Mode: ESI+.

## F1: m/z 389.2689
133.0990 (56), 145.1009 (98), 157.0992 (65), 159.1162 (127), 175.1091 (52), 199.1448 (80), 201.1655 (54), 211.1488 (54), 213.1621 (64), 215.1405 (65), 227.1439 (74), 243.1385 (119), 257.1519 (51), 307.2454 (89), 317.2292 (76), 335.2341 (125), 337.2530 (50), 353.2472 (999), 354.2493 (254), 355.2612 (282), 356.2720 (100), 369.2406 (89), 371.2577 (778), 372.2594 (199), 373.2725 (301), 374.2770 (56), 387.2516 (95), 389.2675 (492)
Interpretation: Ion formula C24H37O4+; adduct and structure open. Likely class: Steroids and steroid derivatives. (p = 1.00). tR 327 s.
Assigned peaks: 145.1009 C11H13+; 159.1162 C12H15+; 213.1621 C16H21+; 243.1385 C16H19O2+; 257.1519 C17H21O2+; 335.2341 C24H31O+ (loss of 3 H2O); 353.2472 C24H33O2+ (loss of 2 H2O); 371.2577 C24H35O3+ (loss of H2O); 389.2675 C24H37O4+ (precursor)

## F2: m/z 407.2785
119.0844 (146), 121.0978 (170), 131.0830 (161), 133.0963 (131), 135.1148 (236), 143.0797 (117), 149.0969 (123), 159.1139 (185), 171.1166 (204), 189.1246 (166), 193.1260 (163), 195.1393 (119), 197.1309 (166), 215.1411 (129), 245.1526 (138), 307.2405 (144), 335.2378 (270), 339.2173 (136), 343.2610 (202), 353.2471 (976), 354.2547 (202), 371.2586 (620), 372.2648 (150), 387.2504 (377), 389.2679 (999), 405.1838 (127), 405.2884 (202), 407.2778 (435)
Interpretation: Ion formula C24H39O5+; adduct and structure open. Likely class: Steroids and steroid derivatives. (p = 1.00). tR 327 s.
Assigned peaks: 119.0844 C9H11+; 171.1166 C13H15+; 197.1309 C15H17+; 215.1411 C15H19O+; 245.1526 C16H21O2+; 307.2405 C23H31+; 339.2173 C19H31O5+ (loss of C5H8); 343.2610 C23H35O2+ (loss of CH2O2 + H2O); 353.2471 C24H33O2+ (loss of 3 H2O); 354.2547 C24H34O2+•; 371.2586 C24H35O3+ (loss of 2 H2O); 389.2679 C24H37O4+ (loss of H2O); 407.2778 C24H39O5+ (precursor)

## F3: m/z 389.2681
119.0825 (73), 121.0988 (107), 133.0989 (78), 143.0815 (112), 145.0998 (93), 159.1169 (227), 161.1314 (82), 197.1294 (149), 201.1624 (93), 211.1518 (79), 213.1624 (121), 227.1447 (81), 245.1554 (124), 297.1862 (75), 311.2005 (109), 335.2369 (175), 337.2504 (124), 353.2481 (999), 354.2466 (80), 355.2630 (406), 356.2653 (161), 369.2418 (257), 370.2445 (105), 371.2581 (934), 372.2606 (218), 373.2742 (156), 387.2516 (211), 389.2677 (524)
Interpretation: Ion formula C24H37O4+; adduct and structure open. Likely class: Steroids and steroid derivatives. (p = 1.00). tR 328 s.
Assigned peaks: 145.0998 C11H13+; 159.1169 C12H15+; 161.1314 C12H17+; 201.1624 C15H21+; 213.1624 C16H21+; 311.2005 C21H27O2+ (loss of C3H10O2); 335.2369 C24H31O+ (loss of 3 H2O); 353.2481 C24H33O2+ (loss of 2 H2O); 371.2581 C24H35O3+ (loss of H2O); 389.2677 C24H37O4+ (precursor)

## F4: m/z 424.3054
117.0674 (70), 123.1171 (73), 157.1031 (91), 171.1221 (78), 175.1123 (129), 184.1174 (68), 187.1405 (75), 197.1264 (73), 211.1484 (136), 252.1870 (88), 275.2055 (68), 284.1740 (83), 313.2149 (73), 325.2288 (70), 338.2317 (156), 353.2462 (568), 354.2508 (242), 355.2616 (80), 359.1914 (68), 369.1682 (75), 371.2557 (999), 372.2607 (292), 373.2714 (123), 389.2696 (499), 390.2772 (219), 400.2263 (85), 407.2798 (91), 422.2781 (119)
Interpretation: Likely formula C24H38O5 ([M+NH4]+, ion C24H42NO5+). Likely class: Steroids and steroid derivatives. (p = 0.93). tR 329 s.
Assigned peaks: 123.1171 C9H15+; 211.1484 C16H19+; 313.2149 C21H29O2+; 338.2317 C19H32NO4+ (loss of C5H10O); 353.2462 C24H33O2+ (loss of H9NO3); 371.2557 C24H35O3+ (loss of 2 H2O + NH3); 390.2772 C24H38O4+•; 407.2798 C24H39O5+ (loss of NH3)
Chance of each structure for C24H38O5 [M+NH4]+: 0.35 3-alpha-7-beta-12-keto, CC(CCC(=O)O)C1CCC2C3C(O)CC4CC(O)CCC4(C)C3CC(=O)C12C; 0.17 7-Ketodeoxycholic acid, CC(CCC(=O)O)C1CCC2C3C(=O)CC4CC(O)CCC4(C)C3CC(O)C12C; 0.03 3alpha,9alpha-Dihydroxy-11-oxo-5beta-cholan-24-oic Acid, CC(CCC(=O)O)C1CCC2C3CCC4CC(O)CCC4(C)C3(O)C(=O)CC12C; 0.45 something else

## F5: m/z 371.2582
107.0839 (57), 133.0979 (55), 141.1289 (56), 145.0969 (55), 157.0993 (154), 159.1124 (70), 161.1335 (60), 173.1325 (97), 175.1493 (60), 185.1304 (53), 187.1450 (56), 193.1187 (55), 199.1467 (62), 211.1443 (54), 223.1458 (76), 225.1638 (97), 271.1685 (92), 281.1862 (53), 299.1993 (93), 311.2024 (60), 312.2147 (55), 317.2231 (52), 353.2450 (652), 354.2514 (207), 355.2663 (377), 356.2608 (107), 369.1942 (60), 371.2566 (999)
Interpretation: Ion formula C24H35O3+; adduct and structure open. (p = 0.98). tR 329 s.
Assigned peaks: 173.1325 C13H17+; 199.1467 C15H19+; 225.1638 C17H21+; 271.1685 C18H23O2+; 299.1993 C20H27O2+ (loss of C4H8O); 353.2450 C24H33O2+ (loss of H2O); 371.2566 C24H35O3+ (precursor)

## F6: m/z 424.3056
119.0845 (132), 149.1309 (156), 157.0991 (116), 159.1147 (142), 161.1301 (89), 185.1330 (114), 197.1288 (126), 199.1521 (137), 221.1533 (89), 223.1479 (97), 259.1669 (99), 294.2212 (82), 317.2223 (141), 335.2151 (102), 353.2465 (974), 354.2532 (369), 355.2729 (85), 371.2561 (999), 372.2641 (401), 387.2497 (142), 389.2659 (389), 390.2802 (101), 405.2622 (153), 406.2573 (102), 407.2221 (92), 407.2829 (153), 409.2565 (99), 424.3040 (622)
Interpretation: Ion formula C24H42NO5+; adduct and structure open. Likely class: Steroids and steroid derivatives. (p = 1.00). tR 331 s.
Assigned peaks: 119.0845 C9H11+; 221.1533 C14H21O2+; 223.1479 C17H19+; 294.2212 C21H28N+; 353.2465 C24H33O2+ (loss of H9NO3); 354.2532 C24H34O2+•; 371.2561 C24H35O3+ (loss of 2 H2O + NH3); 372.2641 C24H36O3+•; 389.2659 C24H37O4+ (loss of H2O + NH3)
Chance of each structure for C24H38O5 [M+NH4]+: 0.26 3-alpha-7-beta-12-keto, CC(CCC(=O)O)C1CCC2C3C(O)CC4CC(O)CCC4(C)C3CC(=O)C12C; 0.12 7-Ketodeoxycholic acid, CC(CCC(=O)O)C1CCC2C3C(=O)CC4CC(O)CCC4(C)C3CC(O)C12C; 0.05 3-Dehydrocholic acid, CC(CCC(=O)O)C1CCC2C3C(O)CC4CC(=O)CCC4(C)C3CC(O)C12C; 0.04 3beta,7alpha,12alpha-Trihydroxychol-5-en-24-oic Acid, CC(CCC(=O)O)C1CCC2C3C(O)C=C4CC(O)CCC4(C)C3CC(O)C12C; 0.53 something else

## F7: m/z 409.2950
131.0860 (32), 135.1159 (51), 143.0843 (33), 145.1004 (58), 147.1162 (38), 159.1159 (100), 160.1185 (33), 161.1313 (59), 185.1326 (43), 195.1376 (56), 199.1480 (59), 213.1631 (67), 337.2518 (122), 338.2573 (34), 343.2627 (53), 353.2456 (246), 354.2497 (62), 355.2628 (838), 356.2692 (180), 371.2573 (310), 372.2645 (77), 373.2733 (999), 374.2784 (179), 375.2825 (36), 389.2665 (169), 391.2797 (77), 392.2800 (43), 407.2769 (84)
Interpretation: Ion formula C24H41O5+; adduct and structure open. Likely class: Steroids and steroid derivatives. (p = 1.00). tR 335 s.
Assigned peaks: 135.1159 C10H15+; 145.1004 C11H13+; 159.1159 C12H15+; 161.1313 C12H17+; 185.1326 C14H17+; 195.1376 C12H19O2+; 199.1480 C15H19+; 213.1631 C16H21+; 337.2518 C24H33O+ (loss of H8O4); 343.2627 C23H35O2+ (loss of CH6O3); 355.2628 C24H35O2+ (loss of 3 H2O); 356.2692 C24H36O2+•; 373.2733 C24H37O3+ (loss of 2 H2O)

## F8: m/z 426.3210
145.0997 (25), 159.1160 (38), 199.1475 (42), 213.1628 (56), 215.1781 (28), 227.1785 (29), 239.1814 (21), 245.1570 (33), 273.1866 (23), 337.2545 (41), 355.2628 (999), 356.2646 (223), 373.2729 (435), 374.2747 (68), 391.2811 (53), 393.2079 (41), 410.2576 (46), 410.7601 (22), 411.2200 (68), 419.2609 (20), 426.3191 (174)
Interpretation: C24H40O5, [M+NH4]+: cholic acid or an isomer (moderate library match). CC(CCC(=O)O)C1CCC2C3C(O)CC4CC(O)CCC4(C)C3CC(O)C12C. (Steroids and steroid derivatives). tR 346 s.
Assigned peaks: 145.0997 C11H13+; 159.1160 C12H15+; 199.1475 C15H19+; 213.1628 C16H21+; 227.1785 C17H23+; 355.2628 C24H35O2+ (loss of H9NO3); 373.2729 C24H37O3+ (loss of 2 H2O + NH3); 391.2811 C24H39O4+ (loss of H2O + NH3); 426.3191 C24H44NO5+ (precursor)

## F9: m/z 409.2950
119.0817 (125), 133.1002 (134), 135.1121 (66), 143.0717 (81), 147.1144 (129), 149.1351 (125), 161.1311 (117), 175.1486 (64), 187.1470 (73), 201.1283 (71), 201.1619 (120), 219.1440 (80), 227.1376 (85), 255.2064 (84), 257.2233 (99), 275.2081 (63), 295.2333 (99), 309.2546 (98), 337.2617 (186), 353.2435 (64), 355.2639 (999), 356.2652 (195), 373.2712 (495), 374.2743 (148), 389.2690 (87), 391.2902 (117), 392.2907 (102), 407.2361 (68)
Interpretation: Ion formula C24H41O5+; adduct and structure open. (p = 1.00). tR 353 s.
Assigned peaks: 133.1002 C10H13+; 161.1311 C12H17+; 187.1470 C14H19+; 201.1619 C15H21+; 355.2639 C24H35O2+ (loss of 3 H2O); 373.2712 C24H37O3+ (loss of 2 H2O); 392.2907 C24H40O4+•
Chance of each structure for C24H40O5 [M+H]+: 0.07 Muricholic acid, CC(CCC(=O)O)C1CCC2C3C(O)C(O)C4CC(O)CCC4(C)C3CCC12C; 0.05 3alpha,11beta,12beta-Trihydroxy-5beta-cholan-24-oic Acid, CC(CCC(=O)O)C1CCC2C3CCC4CC(O)CCC4(C)C3C(O)C(O)C12C; 0.03 cholic acid, CC(CCC(=O)O)C1CCC2C3C(O)CC4CC(O)CCC4(C)C3CC(O)C12C; 0.85 something else

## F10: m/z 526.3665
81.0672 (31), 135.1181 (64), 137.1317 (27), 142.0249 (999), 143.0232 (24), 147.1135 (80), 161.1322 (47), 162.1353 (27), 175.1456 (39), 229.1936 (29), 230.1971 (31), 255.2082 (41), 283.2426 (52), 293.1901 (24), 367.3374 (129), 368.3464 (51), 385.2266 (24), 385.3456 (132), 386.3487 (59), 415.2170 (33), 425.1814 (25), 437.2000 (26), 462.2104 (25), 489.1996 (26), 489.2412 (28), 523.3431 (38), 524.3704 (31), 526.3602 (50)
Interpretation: No annotation. tR 390 s.

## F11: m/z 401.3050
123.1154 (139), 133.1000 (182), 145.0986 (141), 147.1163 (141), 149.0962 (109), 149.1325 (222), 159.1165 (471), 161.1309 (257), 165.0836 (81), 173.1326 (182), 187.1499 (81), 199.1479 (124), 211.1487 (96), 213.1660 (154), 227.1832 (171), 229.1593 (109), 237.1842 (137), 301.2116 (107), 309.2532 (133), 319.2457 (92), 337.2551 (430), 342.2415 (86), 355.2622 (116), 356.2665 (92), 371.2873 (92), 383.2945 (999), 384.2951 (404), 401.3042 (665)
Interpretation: Ion formula C26H41O3+; adduct and structure open. (p = 0.99). tR 399 s.
Assigned peaks: 133.1000 C10H13+; 147.1163 C11H15+; 149.0962 C10H13O+; 149.1325 C11H17+; 159.1165 C12H15+; 161.1309 C12H17+; 173.1326 C13H17+; 199.1479 C15H19+; 237.1842 C15H25O2+; 355.2622 C24H35O2+ (loss of C2H6O); 383.2945 C26H39O2+ (loss of H2O); 401.3042 C26H41O3+ (precursor)

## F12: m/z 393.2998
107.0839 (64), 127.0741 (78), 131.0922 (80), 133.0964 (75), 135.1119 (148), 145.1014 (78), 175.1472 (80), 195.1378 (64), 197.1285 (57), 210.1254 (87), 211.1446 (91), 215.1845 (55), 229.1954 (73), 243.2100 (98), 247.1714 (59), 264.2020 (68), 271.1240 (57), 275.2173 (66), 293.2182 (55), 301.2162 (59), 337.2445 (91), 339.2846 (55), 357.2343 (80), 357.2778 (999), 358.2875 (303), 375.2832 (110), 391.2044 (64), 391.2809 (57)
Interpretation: Ion formula C24H41O4+; adduct and structure open. (p = 0.99). tR 412 s.
Assigned peaks: 127.0741 C7H11O2+; 145.1014 C11H13+; 175.1472 C13H19+; 195.1378 C12H19O2+; 229.1954 C17H25+; 243.2100 C18H27+; 357.2778 C24H37O2+ (loss of 2 H2O)
Chance of each structure for C24H40O4 [M+H]+: 0.12 Hyodeoxycholic acid, CC(CCC(=O)O)C1CCC2C3CC(O)C4CC(O)CCC4(C)C3CCC12C; 0.05 Deoxycholic acid, CC(CCC(=O)O)C1CCC2C3CCC4CC(O)CCC4(C)C3CC(O)C12C; 0.03 ChenoDeoxyCholic acid, CC(CCC(=O)O)C1CCC2C3C(O)CC4CC(O)CCC4(C)C3CCC12C; 0.80 something else

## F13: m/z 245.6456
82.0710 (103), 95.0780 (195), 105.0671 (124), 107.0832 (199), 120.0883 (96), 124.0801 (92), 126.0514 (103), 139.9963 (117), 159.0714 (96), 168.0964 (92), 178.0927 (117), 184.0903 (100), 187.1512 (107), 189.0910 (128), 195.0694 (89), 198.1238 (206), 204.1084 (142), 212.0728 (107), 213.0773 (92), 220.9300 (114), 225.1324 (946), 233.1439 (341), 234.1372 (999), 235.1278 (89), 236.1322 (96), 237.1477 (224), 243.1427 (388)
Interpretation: Unknown. tR 414 s.

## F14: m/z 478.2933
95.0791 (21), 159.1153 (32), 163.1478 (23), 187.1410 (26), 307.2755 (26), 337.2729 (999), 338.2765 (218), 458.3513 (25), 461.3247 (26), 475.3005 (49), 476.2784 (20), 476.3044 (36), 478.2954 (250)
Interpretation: Level 3: LPE 18:2 | C23H44NO7P | [M+H]+. Double-bond position and branching are not determined. tR 426 s.
Assigned peaks: 337.2729 C21H37O3+; 478.2954 C23H45NO7P+ (precursor)

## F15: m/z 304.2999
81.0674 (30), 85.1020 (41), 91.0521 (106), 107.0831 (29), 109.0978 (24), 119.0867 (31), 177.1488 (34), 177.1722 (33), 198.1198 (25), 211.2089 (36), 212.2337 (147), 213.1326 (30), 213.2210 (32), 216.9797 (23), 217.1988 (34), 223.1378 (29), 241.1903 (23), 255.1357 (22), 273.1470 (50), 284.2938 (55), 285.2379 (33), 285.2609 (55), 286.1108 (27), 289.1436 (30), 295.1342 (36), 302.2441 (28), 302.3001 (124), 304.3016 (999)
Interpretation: No annotation. tR 439 s.

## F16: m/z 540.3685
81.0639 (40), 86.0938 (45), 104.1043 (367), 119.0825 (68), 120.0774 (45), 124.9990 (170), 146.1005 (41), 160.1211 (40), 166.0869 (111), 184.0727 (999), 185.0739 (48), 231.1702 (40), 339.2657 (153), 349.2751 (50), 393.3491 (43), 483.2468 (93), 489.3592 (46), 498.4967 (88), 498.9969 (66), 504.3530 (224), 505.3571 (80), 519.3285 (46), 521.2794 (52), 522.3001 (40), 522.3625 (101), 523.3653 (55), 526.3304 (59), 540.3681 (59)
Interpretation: Unknown. tR 440 s.

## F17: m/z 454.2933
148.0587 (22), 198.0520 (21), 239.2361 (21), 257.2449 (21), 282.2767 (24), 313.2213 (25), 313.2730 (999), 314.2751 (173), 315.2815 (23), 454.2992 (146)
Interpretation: Lipid: LPE 16:0 (C21H44NO7P, [M+H]+). tR 442 s.
Assigned peaks: 313.2730 C19H37O3+

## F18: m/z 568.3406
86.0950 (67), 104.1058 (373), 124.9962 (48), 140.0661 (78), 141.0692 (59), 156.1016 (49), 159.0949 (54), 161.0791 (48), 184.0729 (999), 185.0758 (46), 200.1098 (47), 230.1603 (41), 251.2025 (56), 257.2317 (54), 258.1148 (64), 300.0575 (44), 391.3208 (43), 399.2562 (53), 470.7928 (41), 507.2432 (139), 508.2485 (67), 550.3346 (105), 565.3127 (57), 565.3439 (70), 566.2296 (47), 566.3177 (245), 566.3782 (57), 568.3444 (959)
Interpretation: Level 3: LPC 22:6 | C30H50NO7P | [M+H]+. tR 442 s.
Assigned peaks: 104.1058 C5H14NO+; 141.0692 C11H9+; 156.1016 C8H14NO2+; 184.0729 C5H15NO4P+; 391.3208 C25H43O3+; 568.3444 C30H51NO7P+ (precursor)

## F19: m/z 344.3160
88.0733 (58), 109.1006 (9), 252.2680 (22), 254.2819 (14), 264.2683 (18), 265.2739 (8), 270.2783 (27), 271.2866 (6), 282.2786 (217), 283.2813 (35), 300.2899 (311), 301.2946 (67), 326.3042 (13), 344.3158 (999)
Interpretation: Likely formula C20H41NO3 ([M+H]+, ion C20H42NO3+). (p = 0.74). tR 443 s.
Assigned peaks: 252.2680 C17H34N+ (loss of C3H8O3); 254.2819 C17H36N+ (loss of C3H6O3); 264.2683 C18H34N+ (loss of C2H8O3); 270.2783 C17H36NO+ (loss of C3H6O2); 282.2786 C18H36NO+ (loss of C2H6O2); 300.2899 C18H38NO2+ (loss of C2H4O); 326.3042 C20H40NO2+ (loss of H2O); 344.3158 C20H42NO3+ (precursor)
Chance of each structure for C20H41NO3 [M+H]+: 0.10 4-(hydroxymethyl)-2-methyl-6-tetradecyl-1,3-oxazinan-5-ol, CCCCCCCCCCCCCCC1OC(C)NC(CO)C1O; 0.90 something else

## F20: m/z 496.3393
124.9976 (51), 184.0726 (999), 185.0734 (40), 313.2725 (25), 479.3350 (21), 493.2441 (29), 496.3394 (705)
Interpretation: Ion formula C24H51NO7P+; adduct and structure open. Likely class: Glycerophospholipids. (p = 0.99). tR 447 s.
Assigned peaks: 184.0726 C5H15NO4P+; 496.3394 C24H51NO7P+ (precursor)

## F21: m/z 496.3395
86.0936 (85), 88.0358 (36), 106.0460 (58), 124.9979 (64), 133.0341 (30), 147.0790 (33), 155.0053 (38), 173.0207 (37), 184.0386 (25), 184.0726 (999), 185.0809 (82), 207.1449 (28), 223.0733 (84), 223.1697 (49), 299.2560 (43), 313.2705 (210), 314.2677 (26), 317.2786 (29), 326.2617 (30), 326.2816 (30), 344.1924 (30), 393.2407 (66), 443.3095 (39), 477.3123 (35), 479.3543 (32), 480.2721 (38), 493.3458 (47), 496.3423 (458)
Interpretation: Ion formula C24H51NO7P+; adduct and structure open. Likely class: Glycerophospholipids. (p = 1.00). tR 449 s.
Assigned peaks: 184.0726 C5H15NO4P+; 185.0809 C9H13O4+; 299.2560 C18H35O3+; 496.3423 C24H51NO7P+ (precursor)

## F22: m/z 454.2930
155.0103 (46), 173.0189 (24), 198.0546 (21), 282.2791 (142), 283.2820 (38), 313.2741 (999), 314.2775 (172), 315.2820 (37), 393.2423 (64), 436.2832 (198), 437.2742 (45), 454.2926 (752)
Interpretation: lysophosphatidylethanolamine; LPE 16:0; C21H44NO7P; [M+H]+. The spectrum gives chain length, not branching or attachment site. tR 450 s.
Assigned peaks: 155.0103 C3H8O5P+; 282.2791 C18H36NO+; 313.2741 C19H37O3+; 454.2926 C21H45NO7P+ (precursor)

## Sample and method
Organism: Mus musculus
Acquired on: maXis
Study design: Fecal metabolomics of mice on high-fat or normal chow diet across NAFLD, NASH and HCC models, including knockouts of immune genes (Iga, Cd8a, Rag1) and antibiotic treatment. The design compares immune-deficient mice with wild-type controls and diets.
Treatment: high-fat diet
Health: NASH, HCC, no IgA
Method: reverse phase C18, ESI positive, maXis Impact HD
Material: feces
Extract: ethanol-water (9:1)
Antibiotics: none
Time: 11 months
Strain: C57Bl/6
Genotype: Iga knockout
Study: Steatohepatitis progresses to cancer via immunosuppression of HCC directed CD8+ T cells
